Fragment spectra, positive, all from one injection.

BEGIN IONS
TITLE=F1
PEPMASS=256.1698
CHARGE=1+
130.065 3 C9H8N+
144.081 15 C10H10N+
172.075 4 C11H10NO+ (*Cc1[nH]c2ccccc2c(=O)c1C)
173.084 79
174.088 11
184.076 20 C12H10NO+ (loss of C5H12)
186.092 9 C12H12NO+ (loss of C5H10)
198.092 14 C13H12NO+ (*C=CCc1[nH]c2ccccc2c(=O)c1C)
200.108 3 C13H14NO+ (*C=CCc1[nH]c2ccccc2c(=O)c1C)
212.107 5 C14H14NO+ (loss of C3H8)
256.170 100 C17H22NO+ (precursor)
END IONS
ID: Neutral formula C17H21NO ([M+H]+); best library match 2-(2-Heptenyl)-3-methyl-4-quinolinol, SMILES CCCCC=CCc1[nH]c2ccccc2c(=O)c1C. Compound class: Quinolines and derivatives. Retention time: 10.7 min.

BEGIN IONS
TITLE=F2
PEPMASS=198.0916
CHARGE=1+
154.066 12 C11H8N+ (loss of C2H4O)
155.072 5
167.074 5
168.080 4 C12H10N+ (loss of CH2O)
181.088 3
183.068 41
184.074 9
196.076 36
198.092 100 C13H12NO+ (precursor)
END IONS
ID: Ion formula C13H12NO+; adduct and structure open. Possibly formed in the source. Confidence 1.00. Retention time: 11.0 min.

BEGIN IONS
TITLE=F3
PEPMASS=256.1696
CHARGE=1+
144.081 10 C10H10N+
166.006 5
172.076 3 C11H10NO+ (loss of C6H12)
173.084 59
174.088 7
176.014 4
183.971 3
184.076 13 C12H10NO+ (loss of C5H12)
186.091 6 C12H12NO+ (loss of C5H10)
198.092 11 C13H12NO+ (loss of C4H10)
199.097 3
200.106 3 C13H14NO+ (loss of C4H8)
212.106 3 C14H14NO+ (loss of C3H8)
256.170 100 C17H22NO+ (precursor)
END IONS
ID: Ion formula C17H22NO+; adduct and structure open. Likely class: Quinolines and derivatives. Confidence 1.00. Retention time: 10.5 min.

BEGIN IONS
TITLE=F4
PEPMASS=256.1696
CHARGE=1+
144.081 10 C10H10N+
172.076 3 C11H10NO+ (*Cc1[nH]c2ccccc2c(=O)c1C)
173.084 55
174.088 7
184.076 44 C12H10NO+ (loss of C5H12)
185.080 6
186.092 10 C12H12NO+ (loss of C5H10)
187.098 3
198.092 14 C13H12NO+ (*C=CCc1[nH]c2ccccc2c(=O)c1C)
199.098 7
200.107 5 C13H14NO+ (*C=CCc1[nH]c2ccccc2c(=O)c1C)
212.107 3 C14H14NO+ (loss of C3H8)
256.170 100 C17H22NO+ (precursor)
END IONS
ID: 2-(2-Heptenyl)-3-methyl-4-quinolinol, C17H21NO, [M+H]+, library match (level 2). SMILES CCCCC=CCc1[nH]c2ccccc2c(=O)c1C. Belongs to Quinolines and derivatives. Retention time: 10.0 min.

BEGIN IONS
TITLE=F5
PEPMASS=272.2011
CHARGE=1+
159.068 23
160.073 4
172.076 9 C11H10NO+ (*CCc1cc(=O)c2ccccc2[nH]1)
173.083 4
186.092 1 C12H12NO+ (*CCCc1cc(=O)c2ccccc2[nH]1)
270.186 2
272.201 100 C18H26NO+ (precursor)
END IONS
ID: Neutral formula C18H25NO ([M+H]+); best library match 2-Nonylquinolin-4(1h)-One, SMILES CCCCCCCCCc1cc(=O)c2ccccc2[nH]1. Class: Organoheterocyclic compounds / Quinolines and derivatives. Retention time: 10.5 min.

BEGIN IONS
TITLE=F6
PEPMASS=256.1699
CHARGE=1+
144.081 13 C10H10N+
166.006 10
172.076 6 C11H10NO+ (loss of C6H12)
173.084 77
174.088 13
176.014 7
177.021 4
183.972 5
184.076 19 C12H10NO+ (loss of C5H12)
186.091 9 C12H12NO+ (loss of C5H10)
198.092 12 C13H12NO+ (loss of C4H10)
211.990 5
212.107 4 C14H14NO+ (loss of C3H8)
256.170 100 C17H22NO+ (precursor)
END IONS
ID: Ion formula C17H22NO+; adduct and structure open. Likely class: Quinolines and derivatives. Confidence 1.00. Retention time: 10.5 min.

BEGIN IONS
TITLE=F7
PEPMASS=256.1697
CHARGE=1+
144.082 9 C10H10N+
173.085 60
174.087 7
184.078 11
186.092 5 C12H12NO+ (loss of C5H10)
198.092 10 C13H12NO+ (loss of C4H10)
256.171 100 C17H22NO+ (precursor)
END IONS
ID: Ion formula C17H22NO+; adduct and structure open. Likely class: Quinolines and derivatives. Confidence 1.00. Retention time: 11.0 min.

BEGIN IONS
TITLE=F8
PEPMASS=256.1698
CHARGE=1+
130.065 3 C9H8N+
144.081 11 C10H10N+
145.087 3
172.076 5 C11H10NO+ (loss of C6H12)
173.084 55
174.088 8
184.076 13 C12H10NO+ (loss of C5H12)
185.080 3
186.092 7 C12H12NO+ (loss of C5H10)
187.097 3
198.092 11 C13H12NO+ (loss of C4H10)
199.098 3
212.109 3
256.170 100 C17H22NO+ (precursor)
END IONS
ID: Ion formula C17H22NO+; adduct and structure open. Likely class: Quinolines and derivatives. Confidence 1.00. Retention time: 11.5 min.

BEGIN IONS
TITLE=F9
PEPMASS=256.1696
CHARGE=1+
144.081 8 C10H10N+
172.076 3 C11H10NO+ (*Cc1[nH]c2ccccc2c(=O)c1C)
173.084 46
174.088 5
184.076 48 C12H10NO+ (loss of C5H12)
185.080 7
186.092 8 C12H12NO+ (loss of C5H10)
187.098 2
198.092 16 C13H12NO+ (*C=CCc1[nH]c2ccccc2c(=O)c1C)
199.099 8
200.106 5 C13H14NO+ (*C=CCc1[nH]c2ccccc2c(=O)c1C)
212.108 3 C14H14NO+ (loss of C3H8)
256.170 100 C17H22NO+ (precursor)
END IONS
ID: [M+H]+, C17H21NO, CCCCC=CCc1[nH]c2ccccc2c(=O)c1C, 2-(2-Heptenyl)-3-methyl-4-quinolinol [level 2]. Belongs to Organoheterocyclic compounds > Quinolines and derivatives. Retention time: 10.1 min.

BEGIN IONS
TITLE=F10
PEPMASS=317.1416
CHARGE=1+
97.102 8 C7H13+
120.081 4 C8H10N+
130.066 9 C9H8N+
157.077 59
158.083 22
193.053 100 C10H10ClN2+
194.056 14
195.050 22
317.142 16 C18H22ClN2O+ (precursor)
END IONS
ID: C18H22ClN2O+; most likely C18H21ClN2O as [M+H]+. No structure assigned. Likely class: Quinolines and derivatives. Confidence 0.97. Retention time: 11.4 min.
Structure candidates for C18H21ClN2O [M+H]+, most likely first: Cc1cc(Cl)c(NC(=O)CC2CCCCC2)c2cccnc12 (in silico) 0.14 | other 0.86

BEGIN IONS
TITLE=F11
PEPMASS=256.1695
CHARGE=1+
144.081 16 C10H10N+
156.082 4
172.077 5 C11H10NO+ (*Cc1[nH]c2ccccc2c(=O)c1C)
173.084 79
174.088 11
184.076 19 C12H10NO+ (loss of C5H12)
186.092 9 C12H12NO+ (loss of C5H10)
187.099 4
198.092 13 C13H12NO+ (*C=CCc1[nH]c2ccccc2c(=O)c1C)
200.107 4 C13H14NO+ (*C=CCc1[nH]c2ccccc2c(=O)c1C)
212.108 5 C14H14NO+ (loss of C3H8)
256.170 100 C17H22NO+ (precursor)
END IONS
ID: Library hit: 2-(2-Heptenyl)-3-methyl-4-quinolinol; C17H21NO; [M+H]+; CCCCC=CCc1[nH]c2ccccc2c(=O)c1C. Compound class: Organoheterocyclic compounds > Quinolines and derivatives. Retention time: 10.7 min.

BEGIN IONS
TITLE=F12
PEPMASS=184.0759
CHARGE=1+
103.054 3 C8H7+ (loss of C4H3NO)
128.062 4
129.069 7 C10H9+ (loss of C2HNO)
130.065 4 C9H8N+ (loss of C3H2O)
143.073 8
154.065 16 C11H8N+ (loss of CH2O)
155.072 4
156.081 10 C11H10N+ (loss of CO)
167.073 4
182.060 3
184.076 100 C12H10NO+ (precursor)
END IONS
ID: Ion formula C12H10NO+; adduct and structure open. Confidence 1.00. Retention time: 11.1 min.

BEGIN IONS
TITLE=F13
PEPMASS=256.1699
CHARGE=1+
144.081 10 C10H10N+
172.075 5 C11H10NO+ (loss of C6H12)
173.083 58
174.088 8
184.076 15 C12H10NO+ (loss of C5H12)
186.092 6 C12H12NO+ (loss of C5H10)
198.091 11 C13H12NO+ (loss of C4H10)
212.108 3 C14H14NO+ (loss of C3H8)
256.169 100 C17H22NO+ (precursor)
END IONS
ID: Ion formula C17H22NO+; adduct and structure open. Likely class: Quinolines and derivatives. Confidence 1.00. Retention time: 11.2 min.

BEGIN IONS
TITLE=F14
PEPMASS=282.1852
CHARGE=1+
144.082 4 C10H10N+
173.084 23
174.088 6
184.075 6 C12H10NO+ (loss of C7H14)
186.091 4 C12H12NO+ (loss of C7H12)
196.076 5 C13H10NO+ (loss of C6H14)
197.084 13
198.091 12 C13H12NO+ (loss of C6H12)
210.091 7 C14H12NO+ (loss of C5H12)
211.099 6
224.108 10 C15H14NO+ (loss of C4H10)
225.115 4
238.123 4 C16H16NO+ (loss of C3H8)
282.186 100 C19H24NO+ (precursor)
END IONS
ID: C19H24NO+; most likely C19H23NO as [M+H]+. No structure assigned. Likely class: Quinolines and derivatives. Confidence 0.94. Retention time: 10.5 min.
Structure candidates, most likely first: CCCCC=CC=CCc1[nH]c2ccccc2c(=O)c1C as [M+H]+ (in silico) 0.16 | 1-hydroxy-3-methyl-2-[(E)-non-2-enyl]quinolin-4-one, CCCCCCC=CCc1c(C)c(=O)c2ccccc2n1O as [M+H-H2O]+ 0.04 | other 0.80

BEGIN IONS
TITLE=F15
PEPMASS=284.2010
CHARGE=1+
144.081 4 C10H10N+
172.076 2 C11H10NO+
173.084 39
174.087 6
184.076 27 C12H10NO+
185.080 4
186.091 8 C12H12NO+ (loss of C7H14)
187.099 4
198.092 10 C13H12NO+ (loss of C6H14)
199.098 7
200.107 5 C13H14NO+ (loss of C6H12)
212.107 3 C14H14NO+ (loss of C5H12)
284.201 100 C19H26NO+ (precursor)
END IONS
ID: Level 3: related to the [M+H]+ ion of 2-(2-Heptenyl)-3-methyl-4-quinolinol, CCCCC=CCc1[nH]c2ccccc2c(=O)c1C, with +C2H4 (+28.0313 Da). (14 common, 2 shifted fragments) Likely C19H25NO, observed as [M+H]+. Retention time: 10.9 min.

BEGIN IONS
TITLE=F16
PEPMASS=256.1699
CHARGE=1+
130.065 2 C9H8N+
144.081 10 C10H10N+
172.077 5 C11H10NO+ (*Cc1[nH]c2ccccc2c(=O)c1C)
173.084 58
174.088 8
184.076 13 C12H10NO+ (loss of C5H12)
185.080 3
186.092 8 C12H12NO+ (loss of C5H10)
198.092 12 C13H12NO+ (*C=CCc1[nH]c2ccccc2c(=O)c1C)
199.097 3
256.170 100 C17H22NO+ (precursor)
END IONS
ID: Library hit: 2-(2-Heptenyl)-3-methyl-4-quinolinol; C17H21NO; [M+H]+; CCCCC=CCc1[nH]c2ccccc2c(=O)c1C. (Quinolines and derivatives). Retention time: 11.5 min.

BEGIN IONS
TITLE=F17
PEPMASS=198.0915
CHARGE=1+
130.066 3 C9H8N+ (loss of C4H4O)
154.066 13 C11H8N+ (loss of C2H4O)
155.072 4
167.073 6
168.081 5 C12H10N+ (loss of CH2O)
180.082 3 C13H10N+ (loss of H2O)
183.069 40
184.074 11
196.076 33
198.092 100 C13H12NO+ (precursor)
END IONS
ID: Ion formula C13H12NO+; adduct and structure open. Possibly formed in the source. Confidence 1.00. Retention time: 11.1 min.

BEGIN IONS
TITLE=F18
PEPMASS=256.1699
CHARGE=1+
130.065 4 C9H8N+
144.081 14 C10H10N+
145.088 3
172.076 6 C11H10NO+ (*Cc1[nH]c2ccccc2c(=O)c1C)
173.084 77
174.088 10
184.076 19 C12H10NO+ (loss of C5H12)
186.091 8 C12H12NO+ (loss of C5H10)
187.099 3
198.092 14 C13H12NO+ (*C=CCc1[nH]c2ccccc2c(=O)c1C)
200.108 4 C13H14NO+ (*C=CCc1[nH]c2ccccc2c(=O)c1C)
212.108 4 C14H14NO+ (loss of C3H8)
256.170 100 C17H22NO+ (precursor)
END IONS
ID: [M+H]+, C17H21NO, CCCCC=CCc1[nH]c2ccccc2c(=O)c1C, 2-(2-Heptenyl)-3-methyl-4-quinolinol [level 2]. Belongs to Organoheterocyclic compounds > Quinolines and derivatives. Retention time: 11.2 min.

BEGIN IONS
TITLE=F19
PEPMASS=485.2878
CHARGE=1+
71.086 5
81.070 5
85.101 10
95.086 7
98.984 22
155.011 10 C3H8O5P+
173.022 6 C3H10O6P+
313.275 100 C19H37O3+
314.278 19
449.267 5 C22H42O7P+ (loss of 2 H2O)
END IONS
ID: C22H45O9P, [M+H]+: LPG 16:0 or an isomer (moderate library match). Branching and the place of the chain on the backbone are not determined. Compound class: lysophosphatidylglycerol. Retention time: 11.7 min.

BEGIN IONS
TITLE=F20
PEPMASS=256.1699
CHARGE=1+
144.081 9 C10H10N+
145.087 2
172.077 4 C11H10NO+ (*Cc1[nH]c2ccccc2c(=O)c1C)
173.084 52
174.088 8
184.076 14 C12H10NO+ (loss of C5H12)
186.092 6 C12H12NO+ (loss of C5H10)
187.098 3
198.092 7 C13H12NO+ (*C=CCc1[nH]c2ccccc2c(=O)c1C)
199.099 3
200.106 2 C13H14NO+ (*C=CCc1[nH]c2ccccc2c(=O)c1C)
212.107 2 C14H14NO+ (loss of C3H8)
256.170 100 C17H22NO+ (precursor)
END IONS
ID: 2-(2-Heptenyl)-3-methyl-4-quinolinol, C17H21NO, [M+H]+, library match (level 2). SMILES CCCCC=CCc1[nH]c2ccccc2c(=O)c1C. Compound class: Quinolines and derivatives. Retention time: 11.5 min.

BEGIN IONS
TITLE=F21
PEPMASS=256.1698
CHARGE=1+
130.065 3 C9H8N+
144.081 11 C10H10N+
172.076 5 C11H10NO+ (*Cc1[nH]c2ccccc2c(=O)c1C)
173.084 56
174.088 7
184.076 13 C12H10NO+ (loss of C5H12)
186.092 7 C12H12NO+ (loss of C5H10)
187.098 4
198.092 10 C13H12NO+ (*C=CCc1[nH]c2ccccc2c(=O)c1C)
199.098 2
200.107 3 C13H14NO+ (*C=CCc1[nH]c2ccccc2c(=O)c1C)
212.107 3 C14H14NO+ (loss of C3H8)
256.170 100 C17H22NO+ (precursor)
END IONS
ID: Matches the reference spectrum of 2-(2-Heptenyl)-3-methyl-4-quinolinol. Formula C17H21NO, ion [M+H]+, structure CCCCC=CCc1[nH]c2ccccc2c(=O)c1C. Class: Organoheterocyclic compounds / Quinolines and derivatives. Retention time: 10.8 min.

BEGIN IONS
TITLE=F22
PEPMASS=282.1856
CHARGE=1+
144.081 6 C10H10N+
172.076 5 C11H10NO+
173.084 25
174.089 3
184.076 7 C12H10NO+ (loss of C7H14)
196.076 5 C13H10NO+ (loss of C6H14)
197.084 15
198.091 13 C13H12NO+ (loss of C6H12)
210.092 11 C14H12NO+ (loss of C5H12)
211.099 4
224.108 12 C15H14NO+ (loss of C4H10)
225.113 4
238.123 4 C16H16NO+ (loss of C3H8)
282.186 100 C19H24NO+ (precursor)
END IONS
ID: C19H24NO+; most likely C19H23NO as [M+H]+. No structure assigned. Likely class: Quinolines and derivatives. Confidence 0.94. Retention time: 10.5 min.
Structure candidates, most likely first: CCCCC=CC=CCc1[nH]c2ccccc2c(=O)c1C as [M+H]+ (in silico) 0.16 | 1-hydroxy-3-methyl-2-[(E)-non-2-enyl]quinolin-4-one, CCCCCCC=CCc1c(C)c(=O)c2ccccc2n1O as [M+H-H2O]+ 0.04 | other 0.80

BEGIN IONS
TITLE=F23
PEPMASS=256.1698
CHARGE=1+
130.066 3 C9H8N+
144.081 10 C10H10N+
145.087 3
172.076 4 C11H10NO+ (*Cc1[nH]c2ccccc2c(=O)c1C)
173.084 57
174.088 7
184.077 14 C12H10NO+ (loss of C5H12)
186.092 7 C12H12NO+ (loss of C5H10)
187.099 3
198.092 9 C13H12NO+ (*C=CCc1[nH]c2ccccc2c(=O)c1C)
199.097 3
200.107 3 C13H14NO+ (*C=CCc1[nH]c2ccccc2c(=O)c1C)
212.108 3 C14H14NO+ (loss of C3H8)
256.170 100 C17H22NO+ (precursor)
END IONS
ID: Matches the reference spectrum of 2-(2-Heptenyl)-3-methyl-4-quinolinol. Formula C17H21NO, ion [M+H]+, structure CCCCC=CCc1[nH]c2ccccc2c(=O)c1C. Class: Organoheterocyclic compounds > Quinolines and derivatives. Retention time: 11.0 min.

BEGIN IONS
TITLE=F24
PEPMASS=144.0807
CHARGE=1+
77.039 4 C6H5+ (loss of C4H5N)
91.055 6 C7H7+ (loss of C3H3N)
103.054 6 C8H7+ (loss of C2H3N)
115.055 12 C9H7+ (loss of CH3N)
117.060 7
128.050 9 C9H6N+ (loss of CH4)
142.066 4
144.081 100 C10H10N+ (precursor)
END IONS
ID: Ion formula C10H10N+; adduct and structure open. Confidence 1.00. Retention time: 11.0 min.

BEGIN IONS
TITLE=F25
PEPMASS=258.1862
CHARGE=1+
130.065 2 C9H8N+
144.081 7 C10H10N+
145.087 2
173.084 37
174.088 9
186.091 11 C12H12NO+ (*CCc1nc2ccccc2c(O)c1C)
187.098 4
256.170 2
258.186 100 C17H24NO+ (precursor)
END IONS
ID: [M+H]+, C17H23NO, CCCCCCCc1nc2ccccc2c(O)c1C, HMHQ [level 2]. Compound class: Organoheterocyclic compounds > Quinolines and derivatives. Retention time: 9.8 min.

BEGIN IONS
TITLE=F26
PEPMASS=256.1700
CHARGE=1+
144.081 12 C10H10N+
145.088 3
172.076 4 C11H10NO+ (*Cc1[nH]c2ccccc2c(=O)c1C)
173.084 63
174.088 9
184.076 15 C12H10NO+ (loss of C5H12)
186.091 8 C12H12NO+ (loss of C5H10)
198.091 9 C13H12NO+ (*C=CCc1[nH]c2ccccc2c(=O)c1C)
199.098 3
200.107 3 C13H14NO+ (*C=CCc1[nH]c2ccccc2c(=O)c1C)
212.109 3 C14H14NO+ (loss of C3H8)
256.170 100 C17H22NO+ (precursor)
END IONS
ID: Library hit: 2-(2-Heptenyl)-3-methyl-4-quinolinol; C17H21NO; [M+H]+; CCCCC=CCc1[nH]c2ccccc2c(=O)c1C. Compound class: Organoheterocyclic compounds > Quinolines and derivatives. Retention time: 11.3 min.

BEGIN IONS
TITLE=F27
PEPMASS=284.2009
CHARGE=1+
144.081 5 C10H10N+
172.076 2 C11H10NO+
173.084 45
174.088 6
184.076 18 C12H10NO+
185.080 3
186.092 9 C12H12NO+ (loss of C7H14)
187.099 4
198.092 9 C13H12NO+ (loss of C6H14)
199.099 4
200.107 4 C13H14NO+ (loss of C6H12)
212.108 2 C14H14NO+ (loss of C5H12)
284.201 100 C19H26NO+ (precursor)
END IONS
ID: Formula C19H25NO ([M+H]+), rings plus double bonds: 8. No structure assigned. Retention time: 10.9 min.

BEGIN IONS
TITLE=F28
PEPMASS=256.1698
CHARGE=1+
144.081 14 C10H10N+
172.076 6 C11H10NO+ (*Cc1[nH]c2ccccc2c(=O)c1C)
173.084 78
174.088 12
184.076 19 C12H10NO+ (loss of C5H12)
186.092 10 C12H12NO+ (loss of C5H10)
187.099 4
198.091 14 C13H12NO+ (*C=CCc1[nH]c2ccccc2c(=O)c1C)
199.097 4
200.107 3 C13H14NO+ (*C=CCc1[nH]c2ccccc2c(=O)c1C)
212.107 4 C14H14NO+ (loss of C3H8)
256.170 100 C17H22NO+ (precursor)
END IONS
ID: C17H21NO, seen as [M+H]+. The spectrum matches 2-(2-Heptenyl)-3-methyl-4-quinolinol, CCCCC=CCc1[nH]c2ccccc2c(=O)c1C (MSI level 2). (Organoheterocyclic compounds > Quinolines and derivatives). Retention time: 11.7 min.

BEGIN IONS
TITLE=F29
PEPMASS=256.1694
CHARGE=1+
144.081 8 C10H10N+
145.087 2
172.076 3 C11H10NO+ (*Cc1[nH]c2ccccc2c(=O)c1C)
173.084 49
174.088 7
184.076 46 C12H10NO+ (loss of C5H12)
185.080 6
186.091 7 C12H12NO+ (loss of C5H10)
187.099 2
198.092 15 C13H12NO+ (*C=CCc1[nH]c2ccccc2c(=O)c1C)
199.098 8
200.106 5 C13H14NO+ (*C=CCc1[nH]c2ccccc2c(=O)c1C)
212.108 3 C14H14NO+ (loss of C3H8)
256.170 100 C17H22NO+ (precursor)
END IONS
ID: Neutral formula C17H21NO ([M+H]+); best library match 2-(2-Heptenyl)-3-methyl-4-quinolinol, SMILES CCCCC=CCc1[nH]c2ccccc2c(=O)c1C. Belongs to Organoheterocyclic compounds > Quinolines and derivatives. Retention time: 10.1 min.

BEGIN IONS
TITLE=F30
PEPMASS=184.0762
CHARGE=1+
128.063 5
129.070 9 C10H9+ (loss of C2HNO)
130.066 7 C9H8N+ (loss of C3H2O)
143.074 7
154.065 20 C11H8N+ (loss of CH2O)
155.072 8
156.082 9 C11H10N+ (loss of CO)
167.073 6
184.076 100 C12H10NO+ (precursor)
END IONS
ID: Ion formula C12H10NO+; adduct and structure open. Confidence 1.00. Retention time: 11.1 min.

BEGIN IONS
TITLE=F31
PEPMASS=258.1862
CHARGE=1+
130.065 2 C9H8N+
144.081 8 C10H10N+
145.088 2
173.084 37
174.088 9
186.092 10 C12H12NO+ (*CCc1nc2ccccc2c(O)c1C)
187.098 4
256.170 2
258.187 100 C17H24NO+ (precursor)
END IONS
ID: [M+H]+, C17H23NO, CCCCCCCc1nc2ccccc2c(O)c1C, HMHQ [level 2]. Compound class: Organoheterocyclic compounds / Quinolines and derivatives. Retention time: 9.8 min.

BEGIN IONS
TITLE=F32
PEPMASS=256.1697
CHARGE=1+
144.081 13 C10H10N+
145.087 3
172.076 6 C11H10NO+ (loss of C6H12)
173.084 75
174.088 10
184.076 18 C12H10NO+ (loss of C5H12)
186.092 10 C12H12NO+ (loss of C5H10)
198.092 13 C13H12NO+ (loss of C4H10)
212.108 3 C14H14NO+ (loss of C3H8)
256.170 100 C17H22NO+ (precursor)
END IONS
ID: Ion formula C17H22NO+; adduct and structure open. Likely class: Quinolines and derivatives. Confidence 1.00. Retention time: 11.0 min.

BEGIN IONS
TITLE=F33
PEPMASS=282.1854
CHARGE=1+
107.085 6 C8H11+
135.081 8 C9H11O+
144.082 5 C10H10N+
173.084 46
174.088 9
184.077 8 C12H10NO+ (loss of C7H14)
186.092 6 C12H12NO+ (loss of C7H12)
198.091 16 C13H12NO+ (loss of C6H12)
199.098 6
282.186 100 C19H24NO+ (precursor)
END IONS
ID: C19H24NO+; most likely C19H23NO as [M+H]+. No structure assigned. Likely class: Quinolines and derivatives. Confidence 0.95. Retention time: 10.2 min.
Structure candidates for C19H23NO [M+H]+, most likely first: CCCC=CCC=CCc1[nH]c2ccccc2c(=O)c1C (in silico) 0.12 | other 0.88

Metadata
Organism: Burkholderia
Instrument: impact
Sample metadata: treatment: untreated control; extract: ethyl acetate; medium: LB; strain: Burkholderia ambifaria H14274; time: 24 h
Study: Burkholderia trimethoprim LB
